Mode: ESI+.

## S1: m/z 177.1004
104.048 6 C7H6N+ (loss of C3H7NO)
119.060 8 C7H7N2+ (loss of C3H6O)
131.060 36 C8H7N2+ (loss of C2H6O)
132.067 27
133.075 5 C8H9N2+ (loss of C2H4O)
144.065 6
145.077 6 C9H9N2+ (loss of CH4O)
146.083 9
158.085 7
159.092 100 C10H11N2+ (loss of H2O)
160.095 12
177.102 18 C10H13N2O+ precursor
Result: Likely formula C10H12N2O ([M+H]+, ion C10H13N2O+). RT = 47 s.
Ranked candidates for C10H12N2O [M+H]+: 3-(1H-benzimidazol-2-yl)propan-1-ol, OCCCc1nc2ccccc2[nH]1, p=0.45 | none of these, p=0.55

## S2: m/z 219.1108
83.957 8
98.983 8
100.880 9
104.981 10
107.047 7
125.836 9
130.987 9
131.059 20 C8H7N2+ (loss of C4H8O2)
132.068 100
132.091 7
133.069 8
145.073 29
147.055 10 C8H7N2O+ (loss of C4H8O)
157.111 8
158.085 10
159.073 9
159.096 22
167.090 10
168.068 8
171.092 9 C11H11N2+ (loss of CH4O2)
173.108 75 C11H13N2+ (loss of CH2O2)
174.112 18
183.092 10 C12H11N2+ (loss of 2 H2O)
199.126 7
200.142 7
201.104 78 C12H13N2O+ (loss of H2O)
202.106 12
219.114 15 C12H15N2O2+ precursor
Result: Likely formula C12H14N2O2 ([M+H]+, ion C12H15N2O2+). RT = 110 s.
Ranked candidates for C12H14N2O2 [M+H]+: 5-(1H-benzimidazol-2-yl)pentanoic acid, O=C(O)CCCCc1nc2ccccc2[nH]1, p=0.53 | 5-pyrazolo[1,5-a]pyridin-2-ylpentanoic acid, O=C(O)CCCCc1cc2ccccn2n1, p=0.03 | none of these, p=0.44

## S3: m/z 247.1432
62.947 11
74.940 13
120.974 11
131.059 35 C8H7N2+
132.072 13
133.025 13
133.077 11 C8H9N2+
135.127 12
144.063 12
145.076 50 C9H9N2+
146.080 19
147.086 10
167.934 12
169.077 11 C11H9N2+ (loss of C3H10O2)
171.092 13 C11H11N2+ (loss of C3H8O2)
172.100 25
175.151 13
186.069 13
195.103 12
199.124 42 C13H15N2+ (loss of CH4O2)
204.126 12
211.137 10
212.122 12
217.136 14 C13H17N2O+ (loss of CH2O)
229.134 100 C14H17N2O+ (loss of H2O)
230.144 14
231.064 10
247.147 41 C14H19N2O2+ precursor
Result: Ion formula probably C14H19N2O2+. RT = 117 s

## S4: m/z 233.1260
88.895 6
104.046 5
119.062 6 C7H7N2+
121.110 8
131.062 26
132.069 100
132.957 6
133.073 12
134.071 5
135.057 10 C7H7N2O+ (loss of C6H10O)
145.076 14 C9H9N2+ (loss of C4H8O2)
146.075 6
159.071 5
159.093 6 C10H11N2+ (loss of C3H6O2)
169.076 5 C11H9N2+ (loss of C2H8O2)
171.087 5
172.099 7
173.107 21 C11H13N2+ (loss of C2H4O2)
174.110 5
187.093 5
187.124 55 C12H15N2+ (loss of CH2O2)
188.128 21
188.210 5
197.109 12 C13H13N2+ (loss of 2 H2O)
215.121 55
216.122 9
231.143 5
233.128 17 C13H17N2O2+ precursor
Result: Likely formula C13H16N2O2 ([M+H]+, ion C13H17N2O2+). Class: Benzimidazoles. RT = 163 s.
Ranked candidates for C13H16N2O2 [M+H]+: Pirmagrel, O=C(O)CCCCCc1cccc2cncn12, p=0.29 | 4-(1H-benzimidazol-2-yl)-3,3-dimethylbutanoic acid, CC(C)(CC(=O)O)Cc1nc2ccccc2[nH]1, p=0.06 | 6-(1H-benzimidazol-2-yl)hexanoic acid, O=C(O)CCCCCc1nc2ccccc2[nH]1, p=0.06 | none of these, p=0.59

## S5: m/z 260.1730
131.061 10 C8H7N2+
132.068 28
133.072 5
145.077 16 C9H9N2+
146.084 4
159.091 4 C10H11N2+
172.098 4
215.156 32 C14H19N2+ (loss of CH3NO)
216.159 5
243.151 100 C15H19N2O+ (loss of NH3)
244.153 19
Result: Likely formula C15H21N3O ([M+H]+, ion C15H22N3O+). RT = 179 s.
Ranked candidates for C15H21N3O [M+H]+: NC(=O)CCCCCCCc1nc2ccccc2[nH]1 (in silico), p=0.18 | none of these, p=0.82

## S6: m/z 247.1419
131.060 11 C8H7N2+
132.068 43
133.074 7
145.077 15 C9H9N2+
146.081 6
157.079 4
172.103 8
173.108 7 C11H13N2+ (loss of C3H6O2)
187.124 7 C12H15N2+ (loss of C2H4O2)
201.140 56 C13H17N2+ (loss of CH2O2)
202.144 8
229.135 100 C14H17N2O+ (loss of H2O)
230.139 14
247.145 25 C14H19N2O2+ precursor
Result: The ion is C14H19N2O2+. Class: Benzimidazoles. RT = 185 s

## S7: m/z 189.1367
46.032 6
51.990 4
53.071 5
63.073 4
65.885 5
76.003 4
76.072 5
87.869 6
104.048 5 C7H6N+ (loss of C5H11N)
106.056 6
106.967 6
107.896 5
114.951 7
119.061 10 C7H7N2+ (loss of C5H10)
131.060 34 C8H7N2+ (loss of C4H10)
132.069 100
133.072 11
142.066 4
142.965 7
144.080 7 C10H10N+ (loss of C2H7N)
145.078 14 C9H9N2+ (loss of C3H8)
146.082 10
146.102 5
147.099 5
160.113 11 C11H14N+ (loss of CH3N)
173.120 6
185.121 6
189.139 68 C12H17N2+ precursor
Result: Likely formula C12H16N2 ([M+H]+, ion C12H17N2+). RT = 203 s.
Ranked candidates for C12H16N2 [M+H]+: 2-pentyl-1H-benzimidazole, CCCCCc1nc2ccccc2[nH]1, p=0.30 | 2-(3-methylbutyl)-1H-benzimidazole, CC(C)CCc1nc2ccccc2[nH]1, p=0.06 | none of these, p=0.64

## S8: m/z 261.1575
88.934 11
95.084 11 C7H11+
98.975 36
99.981 12
131.060 14 C8H7N2+
132.067 34
133.076 70 C8H9N2+
134.045 11
134.076 16
134.107 12
135.058 11
137.097 11 C9H13O+
143.067 10
145.074 27 C9H9N2+
146.084 25
146.107 11
159.095 11
164.137 10
171.092 19 C11H11N2+ (loss of C4H10O2)
172.103 14
186.085 11
200.129 11
202.137 14
215.155 45 C14H19N2+ (loss of CH2O2)
216.162 17
243.151 100 C15H19N2O+ (loss of H2O)
244.147 30
261.157 28 C15H21N2O2+ precursor
Result: Likely formula C15H20N2O2 ([M+H]+, ion C15H21N2O2+). RT = 206 s

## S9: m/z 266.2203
95.060 7 C5H7N2+
221.204 24 C14H25N2+ (loss of CH3NO)
222.202 7
249.197 100 C15H25N2O+ (loss of NH3)
250.202 9
266.223 23 C15H28N3O+ precursor
Result: The ion is C15H28N3O+. RT = 218 s

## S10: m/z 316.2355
132.068 14
145.077 10 C9H9N2+
271.218 26 C18H27N2+ (loss of CH3NO)
272.221 8
298.233 4
299.214 100 C19H27N2O+ (loss of NH3)
300.214 19
316.239 41 C19H30N3O+ precursor
Result: Likely formula C19H29N3O ([M+H]+, ion C19H30N3O+). RT = 252 s.
Ranked candidates for C19H29N3O [M+H]+: NC(=O)CCCCCCCCCCCc1nc2ccccc2[nH]1 (in silico), p=0.21 | none of these, p=0.79

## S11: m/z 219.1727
98.989 10
103.052 11 C8H7+
109.065 10 C7H9O+
117.073 16
119.087 34 C9H11+
121.101 19 C9H13+ (loss of C6H10O)
133.100 60 C10H13+ (loss of C5H10O)
145.065 10
147.115 17 C11H15+ (loss of C4H8O)
148.088 10
149.093 10
156.069 25
157.086 10
159.081 15
160.119 17
171.100 10
172.092 10
173.103 20
174.115 10
175.105 11
175.149 14 C13H19+ (loss of C2H4O)
176.179 10
187.114 15
198.997 10
199.088 10
203.144 100 C14H19O+ (loss of CH4)
204.149 22
219.176 71 C15H23O+ precursor
Result: The ion is C15H23O+. RT = 261 s

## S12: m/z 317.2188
69.890 5
125.072 5 C6H9N2O+
131.060 7 C8H7N2+
132.068 11
145.025 5
149.083 5
159.087 6
168.806 4
173.109 5 C11H13N2+
189.968 5
201.109 5
201.143 5
204.189 6
209.118 5
215.154 6 C14H19N2+
229.170 5 C15H21N2+ (loss of C4H8O2)
234.828 6
243.180 5
259.185 6
271.220 30 C18H27N2+ (loss of CH2O2)
272.222 11
291.172 8
299.212 100 C19H27N2O+ (loss of H2O)
299.273 4
300.217 32
301.230 6
303.245 5
315.105 5
Result: Likely formula C19H28N2O2 ([M+H]+, ion C19H29N2O2+). RT = 275 s.
Ranked candidates for C19H28N2O2 [M+H]+: O=C(O)CCCCCCCCCCCc1nc2ccccc2[nH]1 (in silico), p=0.22 | none of these, p=0.78

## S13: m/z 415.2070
88.120 12
101.062 10
104.063 8
107.023 9
107.083 18
108.091 9
117.065 26
119.086 100 C9H11+
120.088 25
128.949 8
129.055 8 C6H9O3+
133.062 17 C7H10NaO+
135.082 9 C9H11O+
147.067 8
161.139 9
162.082 8
169.093 8
172.976 11
184.886 19
198.201 9
201.115 7
226.951 8
260.965 11
262.991 9
263.984 10
384.164 7
399.285 8
412.238 10
Result: The ion is C22H32NaO6+. RT = 383 s

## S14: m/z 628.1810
149.046 15 C5H9O5+
207.034 12
209.017 6
223.065 56
224.068 21
225.048 17
267.001 23
268.002 12
268.997 12 C3H9O14+
281.053 38
283.046 8 C12H11O8+
285.015 30
286.012 28
297.084 13
299.063 34
300.064 11
301.056 13 C12H13O9+
341.019 23 C6H13O16+
342.019 9
355.072 100 C8H19O15+
356.072 46
357.071 29
359.029 20
360.031 11
361.031 9
371.104 35
372.103 9
429.095 11
Result: Level 4: C27H34NO16+. RT = 587 s

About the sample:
MS platform: impact
Material: sea surface water
Method: injection 20 uL
Extract: C18 solid-phase filter
Title: CAICE CARB C18 Aerosol Headspace Samples Maxis Impact LCMS Runs
Tags: CAICE
Repository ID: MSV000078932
